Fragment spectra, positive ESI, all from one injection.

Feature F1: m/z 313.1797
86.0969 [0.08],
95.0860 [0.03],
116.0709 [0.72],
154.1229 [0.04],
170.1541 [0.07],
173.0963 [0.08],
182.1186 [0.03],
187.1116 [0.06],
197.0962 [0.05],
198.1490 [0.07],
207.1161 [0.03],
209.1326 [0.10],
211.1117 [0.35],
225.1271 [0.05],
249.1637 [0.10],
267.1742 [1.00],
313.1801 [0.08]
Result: The ion is C20H25O3+. Estimated probability 0.99. RT = 4.2 min.
Structure candidates, most likely first: 0.13 C=C(CO)c1ccc2c(c1)C(O)CC1C(C)(C(=O)O)CCCC21C as [M+H-H2O]+; 0.08 15-Hydroxy-7-oxodehydroabietic acid, CC(C)(O)c1ccc2c(c1)C(=O)CC1C(C)(C(=O)O)CCCC21C as [M+H-H2O]+; 0.06 C=C(C)c1ccc2c(c1)C(=O)CC1C(C)(C(=O)O)CCCC21C as [M+H]+ (in silico); 0.73 other
Fragment ions: 173.0963: C12H13O+; 187.1116: C13H15O+; 197.0962: C14H13O+; 209.1326: C16H17+; 211.1117: C15H15O+; 225.1271: C16H17O+ loss of C4H8O2; 249.1637: C19H21+ loss of CH2O2 + H2O; 267.1742: C19H23O+ loss of CH2O2; 313.1801: C20H25O3+ (precursor)

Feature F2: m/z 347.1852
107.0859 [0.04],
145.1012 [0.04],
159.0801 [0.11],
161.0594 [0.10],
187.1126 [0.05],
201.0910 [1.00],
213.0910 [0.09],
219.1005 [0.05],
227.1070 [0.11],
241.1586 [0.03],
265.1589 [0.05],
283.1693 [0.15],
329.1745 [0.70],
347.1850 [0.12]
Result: The ion is C20H27O5+. Class: Prenol lipids. Estimated probability 1.00. RT = 4.3 min.
Fragment ions: 159.0801: C11H11O+; 161.0594: C10H9O2+; 187.1126: C13H15O+; 201.0910: C13H13O2+; 213.0910: C14H13O2+; 227.1070: C15H15O2+; 265.1589: C19H21O+ loss of CH6O4; 283.1693: C19H23O2+ loss of CH2O2 + H2O; 329.1745: C20H25O4+ loss of H2O; 347.1850: C20H27O5+ (precursor)

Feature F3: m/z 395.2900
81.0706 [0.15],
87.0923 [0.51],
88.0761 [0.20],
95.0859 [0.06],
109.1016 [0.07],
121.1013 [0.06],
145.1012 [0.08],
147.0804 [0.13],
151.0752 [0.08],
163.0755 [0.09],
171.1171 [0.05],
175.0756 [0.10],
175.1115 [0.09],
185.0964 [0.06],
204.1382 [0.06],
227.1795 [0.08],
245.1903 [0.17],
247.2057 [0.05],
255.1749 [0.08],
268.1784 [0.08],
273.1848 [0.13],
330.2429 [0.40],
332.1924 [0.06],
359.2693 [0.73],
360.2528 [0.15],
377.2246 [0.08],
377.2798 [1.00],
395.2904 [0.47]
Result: Ion C22H39N2O4+, likely [M+H]+ of C22H38N2O4; structure open. Estimated probability 0.80. RT = 4.4 min.
Fragment ions: 81.0706: C6H9+; 87.0923: C4H11N2+; 88.0761: C4H10NO+; 95.0859: C7H11+; 109.1016: C8H13+; 145.1012: C11H13+; 147.0804: C10H11O+; 151.0752: C9H11O2+; 163.0755: C10H11O2+; 171.1171: C13H15+; 175.0756: C11H11O2+; 175.1115: C12H15O+; 185.0964: C13H13O+; 204.1382: C13H18NO+; 245.1903: C17H25O+; 247.2057: C17H27O+; 330.2429: C21H32NO2+ loss of CH7NO2; 359.2693: C22H35N2O2+ loss of 2 H2O; 360.2528: C22H34NO3+ loss of H2O + NH3; 377.2798: C22H37N2O3+ loss of H2O; 395.2904: C22H39N2O4+ (precursor)

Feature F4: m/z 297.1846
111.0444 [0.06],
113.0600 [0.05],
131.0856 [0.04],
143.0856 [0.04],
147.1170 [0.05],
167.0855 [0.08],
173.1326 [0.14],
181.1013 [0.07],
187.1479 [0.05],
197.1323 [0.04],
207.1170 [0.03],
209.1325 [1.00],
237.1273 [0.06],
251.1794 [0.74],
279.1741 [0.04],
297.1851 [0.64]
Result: The ion is C20H25O2+. Estimated probability 1.00. RT = 4.4 min.
Fragment ions: 111.0444: C6H7O2+; 113.0600: C6H9O2+; 147.1170: C11H15+; 167.0855: C13H11+; 173.1326: C13H17+; 181.1013: C14H13+; 187.1479: C14H19+; 197.1323: C15H17+; 209.1325: C16H17+ loss of C4H8O2; 237.1273: C17H17O+ loss of C3H8O; 251.1794: C19H23+ loss of CH2O2; 279.1741: C20H23O+ loss of H2O; 297.1851: C20H25O2+ (precursor)

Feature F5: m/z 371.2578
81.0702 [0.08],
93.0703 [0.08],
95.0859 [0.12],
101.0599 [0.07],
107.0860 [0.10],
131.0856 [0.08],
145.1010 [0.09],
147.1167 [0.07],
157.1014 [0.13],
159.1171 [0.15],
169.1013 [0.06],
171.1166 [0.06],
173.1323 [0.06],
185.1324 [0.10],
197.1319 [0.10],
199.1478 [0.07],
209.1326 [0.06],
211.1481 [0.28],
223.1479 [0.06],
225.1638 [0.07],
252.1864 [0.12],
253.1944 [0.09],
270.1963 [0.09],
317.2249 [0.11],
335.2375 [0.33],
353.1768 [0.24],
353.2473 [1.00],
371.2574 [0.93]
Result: The ion is C24H35O3+. Class: Steroids and steroid derivatives. Estimated probability 1.00. RT = 4.5 min.
Fragment ions: 81.0702: C6H9+; 93.0703: C7H9+; 95.0859: C7H11+; 101.0599: C5H9O2+; 107.0860: C8H11+; 131.0856: C10H11+; 145.1010: C11H13+; 147.1167: C11H15+; 157.1014: C12H13+; 159.1171: C12H15+; 169.1013: C13H13+; 171.1166: C13H15+; 173.1323: C13H17+; 185.1324: C14H17+; 197.1319: C15H17+; 199.1478: C15H19+; 209.1326: C16H17+; 211.1481: C16H19+; 223.1479: C17H19+; 225.1638: C17H21+; 335.2375: C24H31O+ loss of 2 H2O; 353.2473: C24H33O2+ loss of H2O; 371.2574: C24H35O3+ (precursor)

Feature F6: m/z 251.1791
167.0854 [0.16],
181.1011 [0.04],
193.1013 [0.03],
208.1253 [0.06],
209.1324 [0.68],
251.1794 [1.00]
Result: The ion is C19H23+. Estimated probability 1.00. RT = 4.5 min.
Fragment ions: 167.0854: C13H11+ loss of C6H12; 181.1011: C14H13+ loss of C5H10; 209.1324: C16H17+ loss of C3H6; 251.1794: C19H23+ (precursor)

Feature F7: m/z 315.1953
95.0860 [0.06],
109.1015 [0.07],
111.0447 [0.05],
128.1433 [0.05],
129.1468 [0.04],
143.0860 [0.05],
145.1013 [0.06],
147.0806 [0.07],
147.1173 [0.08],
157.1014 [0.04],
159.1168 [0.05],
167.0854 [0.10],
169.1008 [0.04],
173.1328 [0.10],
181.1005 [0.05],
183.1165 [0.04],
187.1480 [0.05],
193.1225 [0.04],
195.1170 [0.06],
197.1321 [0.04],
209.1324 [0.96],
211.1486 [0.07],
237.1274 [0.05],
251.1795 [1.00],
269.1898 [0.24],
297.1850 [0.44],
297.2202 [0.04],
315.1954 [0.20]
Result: The ion is C20H27O3+. Estimated probability 1.00. RT = 4.5 min.
Fragment ions: 95.0860: C7H11+; 109.1015: C8H13+; 111.0447: C6H7O2+; 143.0860: C11H11+; 145.1013: C11H13+; 147.0806: C10H11O+; 147.1173: C11H15+; 159.1168: C12H15+; 167.0854: C13H11+; 173.1328: C13H17+; 181.1005: C14H13+; 183.1165: C14H15+; 187.1480: C14H19+; 193.1225: C12H17O2+; 195.1170: C15H15+; 197.1321: C15H17+; 209.1324: C16H17+; 211.1486: C16H19+; 237.1274: C17H17O+ loss of C3H10O2; 251.1795: C19H23+ loss of CH2O2 + H2O; 269.1898: C19H25O+ loss of CH2O2; 297.1850: C20H25O2+ loss of H2O; 315.1954: C20H27O3+ (precursor)

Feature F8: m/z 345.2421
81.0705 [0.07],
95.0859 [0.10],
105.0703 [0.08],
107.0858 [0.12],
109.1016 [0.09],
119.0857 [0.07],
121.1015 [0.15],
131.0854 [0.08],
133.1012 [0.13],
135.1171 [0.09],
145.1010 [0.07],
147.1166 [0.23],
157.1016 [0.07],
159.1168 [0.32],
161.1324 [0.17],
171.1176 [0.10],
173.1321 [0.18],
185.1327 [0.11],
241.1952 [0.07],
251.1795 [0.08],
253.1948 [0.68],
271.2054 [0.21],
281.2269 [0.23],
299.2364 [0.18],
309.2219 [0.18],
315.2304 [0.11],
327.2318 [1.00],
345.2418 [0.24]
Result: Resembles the [M+H-H2O]+ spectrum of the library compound (CC1(C(=O)O)CCCC2(C)C1CCC13CC(CCC21)C1(CO)OC31, m/z 317.2111); the precursor differs by +C2H4. Ion formula C22H33O3+. Treat the relationship as a lead only. RT = 4.5 min.
Fragment ions: 81.0705: C6H9+; 95.0859: C7H11+; 105.0703: C8H9+; 107.0858: C8H11+; 109.1016: C8H13+; 119.0857: C9H11+; 131.0854: C10H11+; 133.1012: C10H13+; 145.1010: C11H13+; 147.1166: C11H15+; 157.1016: C12H13+; 159.1168: C12H15+; 161.1324: C12H17+; 171.1176: C13H15+; 173.1321: C13H17+; 185.1327: C14H17+; 241.1952: C18H25+; 253.1948: C19H25+ loss of C3H8O3; 271.2054: C19H27O+ loss of C3H6O2; 281.2269: C21H29+ loss of CH2O2 + H2O; 299.2364: C21H31O+ loss of CH2O2; 309.2219: C22H29O+ loss of 2 H2O; 327.2318: C22H31O2+ loss of H2O; 345.2418: C22H33O3+ (precursor)

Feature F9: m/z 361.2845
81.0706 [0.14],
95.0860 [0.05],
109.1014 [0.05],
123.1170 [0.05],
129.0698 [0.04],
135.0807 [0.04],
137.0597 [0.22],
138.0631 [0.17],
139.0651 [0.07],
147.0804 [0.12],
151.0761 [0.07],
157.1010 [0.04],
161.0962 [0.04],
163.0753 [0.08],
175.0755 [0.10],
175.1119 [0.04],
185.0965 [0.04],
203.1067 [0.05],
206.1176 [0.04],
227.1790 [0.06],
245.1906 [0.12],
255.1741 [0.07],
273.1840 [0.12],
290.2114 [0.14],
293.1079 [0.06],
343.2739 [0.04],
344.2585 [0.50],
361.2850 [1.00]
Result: The ion is C22H37N2O2+. Estimated probability 0.96. RT = 4.5 min.
Fragment ions: 81.0706: C6H9+; 95.0860: C7H11+; 109.1014: C8H13+; 123.1170: C9H15+; 129.0698: C10H9+; 135.0807: C9H11O+; 137.0597: C8H9O2+; 147.0804: C10H11O+; 151.0761: C9H11O2+; 157.1010: C12H13+; 161.0962: C11H13O+; 163.0753: C10H11O2+; 175.0755: C11H11O2+; 175.1119: C12H15O+; 185.0965: C13H13O+; 203.1067: C13H15O2+; 206.1176: C12H16NO2+; 227.1790: C17H23+; 245.1906: C17H25O+; 290.2114: C18H28NO2+ loss of C4H9N; 343.2739: C22H35N2O+ loss of H2O; 344.2585: C22H34NO2+ loss of NH3; 361.2850: C22H37N2O2+ (precursor)

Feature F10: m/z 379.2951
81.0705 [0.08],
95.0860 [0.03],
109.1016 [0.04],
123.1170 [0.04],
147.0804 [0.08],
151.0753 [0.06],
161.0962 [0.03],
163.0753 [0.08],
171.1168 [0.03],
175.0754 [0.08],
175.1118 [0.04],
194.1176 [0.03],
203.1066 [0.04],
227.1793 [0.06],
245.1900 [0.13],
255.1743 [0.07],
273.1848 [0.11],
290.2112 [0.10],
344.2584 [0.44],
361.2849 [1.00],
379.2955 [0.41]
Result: Ion C22H39N2O3+, likely [M+H]+ of C22H38N2O3; structure open. Estimated probability 0.91. RT = 4.5 min.
Fragment ions: 81.0705: C6H9+; 109.1016: C8H13+; 147.0804: C10H11O+; 151.0753: C9H11O2+; 163.0753: C10H11O2+; 175.0754: C11H11O2+; 175.1118: C12H15O+; 245.1900: C17H25O+; 290.2112: C18H28NO2+ loss of C4H11NO; 344.2584: C22H34NO2+ loss of H2O + NH3; 361.2849: C22H37N2O2+ loss of H2O; 379.2955: C22H39N2O3+ (precursor)

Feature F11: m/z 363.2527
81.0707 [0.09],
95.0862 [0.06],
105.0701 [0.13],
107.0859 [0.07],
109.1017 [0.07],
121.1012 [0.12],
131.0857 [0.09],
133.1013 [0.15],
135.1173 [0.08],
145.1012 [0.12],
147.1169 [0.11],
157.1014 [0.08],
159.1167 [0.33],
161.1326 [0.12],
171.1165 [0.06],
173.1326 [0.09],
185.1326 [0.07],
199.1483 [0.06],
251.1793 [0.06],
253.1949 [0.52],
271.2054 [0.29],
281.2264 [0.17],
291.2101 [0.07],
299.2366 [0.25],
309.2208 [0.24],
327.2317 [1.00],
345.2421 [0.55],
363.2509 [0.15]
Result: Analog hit: aphidicolin | CC1(CO)C(O)CCC2(C)C1CCC1CC3CC12CCC3(O)CO | [M+H-H2O]+ | delta +42.0106 | +C2H2O. That gives C22H35O4+. The formula is firmer than the structure. RT = 4.5 min.
Fragment ions: 81.0707: C6H9+; 95.0862: C7H11+; 105.0701: C8H9+; 107.0859: C8H11+; 109.1017: C8H13+; 131.0857: C10H11+; 133.1013: C10H13+; 145.1012: C11H13+; 147.1169: C11H15+; 157.1014: C12H13+; 159.1167: C12H15+; 161.1326: C12H17+; 171.1165: C13H15+; 173.1326: C13H17+; 185.1326: C14H17+; 199.1483: C15H19+; 299.2366: C21H31O+ loss of CH2O2 + H2O; 309.2208: C22H29O+ loss of 3 H2O; 327.2317: C22H31O2+ loss of 2 H2O; 345.2421: C22H33O3+ loss of H2O; 363.2509: C22H35O4+ (precursor)

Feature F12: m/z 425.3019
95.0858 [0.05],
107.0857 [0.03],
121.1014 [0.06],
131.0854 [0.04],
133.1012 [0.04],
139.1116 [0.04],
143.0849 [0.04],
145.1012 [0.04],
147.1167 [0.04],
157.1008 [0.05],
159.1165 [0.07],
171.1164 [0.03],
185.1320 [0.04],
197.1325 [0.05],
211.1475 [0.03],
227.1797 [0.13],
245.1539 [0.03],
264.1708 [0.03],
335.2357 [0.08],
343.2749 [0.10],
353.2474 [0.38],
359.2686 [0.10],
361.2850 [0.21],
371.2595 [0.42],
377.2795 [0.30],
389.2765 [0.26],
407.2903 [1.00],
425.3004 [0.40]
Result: No confident match or formula. RT = 4.6 min

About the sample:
Organism: Mus musculus
MS platform: Q Exactive
Sample: material: feces; extract: methanol-water (4:1); time: day 33; health: healthy; method: C18 reverse phase, ESI positive, Q Exactive, microflow; treatment: iron-deficient diet
Title: 09182020 Mouse diet study microflow
